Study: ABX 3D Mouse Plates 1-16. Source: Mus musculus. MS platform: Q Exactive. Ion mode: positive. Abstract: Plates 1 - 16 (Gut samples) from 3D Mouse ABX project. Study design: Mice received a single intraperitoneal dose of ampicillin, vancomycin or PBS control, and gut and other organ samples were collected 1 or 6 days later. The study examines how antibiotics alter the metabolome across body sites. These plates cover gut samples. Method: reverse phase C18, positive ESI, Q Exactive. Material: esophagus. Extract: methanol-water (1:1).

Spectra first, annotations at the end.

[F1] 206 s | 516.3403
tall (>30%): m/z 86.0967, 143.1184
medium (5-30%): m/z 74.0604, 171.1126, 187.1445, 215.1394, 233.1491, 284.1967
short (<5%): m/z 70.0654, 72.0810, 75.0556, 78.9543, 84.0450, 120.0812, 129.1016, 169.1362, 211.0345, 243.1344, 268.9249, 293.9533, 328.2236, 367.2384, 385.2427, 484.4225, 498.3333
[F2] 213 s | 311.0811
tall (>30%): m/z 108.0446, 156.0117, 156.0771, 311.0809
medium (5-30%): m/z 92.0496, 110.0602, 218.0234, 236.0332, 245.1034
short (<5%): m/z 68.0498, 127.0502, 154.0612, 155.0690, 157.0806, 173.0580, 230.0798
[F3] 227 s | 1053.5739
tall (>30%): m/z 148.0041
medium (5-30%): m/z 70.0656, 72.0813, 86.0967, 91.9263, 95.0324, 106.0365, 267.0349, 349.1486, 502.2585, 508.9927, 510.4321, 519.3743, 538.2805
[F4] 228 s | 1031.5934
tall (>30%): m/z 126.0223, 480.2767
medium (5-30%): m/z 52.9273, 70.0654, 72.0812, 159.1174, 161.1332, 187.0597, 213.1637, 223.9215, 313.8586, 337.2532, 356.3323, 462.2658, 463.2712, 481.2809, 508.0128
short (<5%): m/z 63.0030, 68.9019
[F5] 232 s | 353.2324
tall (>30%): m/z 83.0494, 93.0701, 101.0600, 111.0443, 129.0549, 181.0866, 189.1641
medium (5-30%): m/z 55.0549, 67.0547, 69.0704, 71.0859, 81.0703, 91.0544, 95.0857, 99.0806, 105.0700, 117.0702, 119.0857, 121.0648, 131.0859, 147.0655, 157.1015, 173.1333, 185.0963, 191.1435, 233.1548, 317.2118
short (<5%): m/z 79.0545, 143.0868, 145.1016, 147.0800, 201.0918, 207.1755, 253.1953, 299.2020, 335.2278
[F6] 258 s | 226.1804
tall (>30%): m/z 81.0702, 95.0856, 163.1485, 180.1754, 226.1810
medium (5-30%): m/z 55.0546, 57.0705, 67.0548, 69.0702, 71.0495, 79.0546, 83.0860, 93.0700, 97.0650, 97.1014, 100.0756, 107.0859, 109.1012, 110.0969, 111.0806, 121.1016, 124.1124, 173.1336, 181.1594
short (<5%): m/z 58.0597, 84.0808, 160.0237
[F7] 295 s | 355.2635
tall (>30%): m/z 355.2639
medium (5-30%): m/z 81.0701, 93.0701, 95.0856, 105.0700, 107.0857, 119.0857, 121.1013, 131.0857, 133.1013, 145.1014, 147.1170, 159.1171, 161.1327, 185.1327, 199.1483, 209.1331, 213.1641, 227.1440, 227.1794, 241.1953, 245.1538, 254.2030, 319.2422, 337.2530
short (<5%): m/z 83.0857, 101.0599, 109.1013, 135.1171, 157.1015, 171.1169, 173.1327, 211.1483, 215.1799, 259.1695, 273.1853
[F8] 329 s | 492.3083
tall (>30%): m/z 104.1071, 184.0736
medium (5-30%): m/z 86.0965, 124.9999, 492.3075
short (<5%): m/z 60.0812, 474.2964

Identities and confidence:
F1 (516.3403): Fragment formulas: 233.1491 C10H21N2O4+, 215.1394 C10H19N2O3+, 171.1126 C8H15N2O2+, 143.1184 C7H15N2O+, 86.0967 C5H12N+, 74.0604 C3H8NO+. Likely formula C24H45N5O7 ([M+H]+, ion C24H46N5O7+). Likely class: Carboxylic acids and derivatives.
F2 (311.0811): Assigned ions: 156.0771 C6H10N3O2+, 156.0117 C6H6NO2S+, 108.0446 C6H6NO+, 92.0496 C6H6N+. Level 2: Sulfadimethoxine | C12H14N4O4S | [M+H]+ | COc1cc(NS(=O)(=O)c2ccc(N)cc2)nc(OC)n1 The spectrum does not separate it from Sulfadoxine (COc1ncnc(NS(=O)(=O)c2ccc(N)cc2)c1OC). Class: Benzene and substituted derivatives.
F3 (1053.5739): Composition C52H90N2NaO14S2+; not identified further. Likely class: Steroids and steroid derivatives.
Structure candidates for C26H45NO7S [2M+Na]+, most likely first: taurohyocholic acid, CC(CCC(=O)NCCS(=O)(=O)O)C1CCC2C3C(O)C(O)C4CC(O)CCC4(C)C3CCC12C: 19%; Taurocholic acid, CC(CCC(=O)NCCS(=O)(=O)O)C1CCC2C3C(O)CC4CC(O)CCC4(C)C3CC(O)C12C: 5%; CC(CCC(=O)NCCS(=O)(=O)O)C1C(O)CC2C3C(O)CC4CC(O)CCC4(C)C3CCC21C: 4%; CC(CCC(=O)NCCS(=O)(=O)O)C1CCC2C3C(O)CC4CC(O)CCC4(C)C3C(O)CC12C: 4%; CC(CC(O)C(=O)NCCS(=O)(=O)O)C1CCC2C3C(O)CC4CC(O)CCC4(C)C3CCC12C: 3%; not listed: 65%
F4 (1031.5934): Composition C52H91N2O14S2+; not identified further. Likely class: Steroids and steroid derivatives.
Structure candidates for C26H45NO7S [2M+H]+, most likely first: taurohyocholic acid, CC(CCC(=O)NCCS(=O)(=O)O)C1CCC2C3C(O)C(O)C4CC(O)CCC4(C)C3CCC12C: 30%; not listed: 70%
F5 (353.2324): Composition C20H33O5+; not identified further.
F6 (226.1804): Composition C13H24NO2+; not identified further.
F7 (355.2635): Composition C24H35O2+; not identified further.
F8 (492.3083): Lipid: LPC 16:2 (C24H46NO7P, [M+H]+).
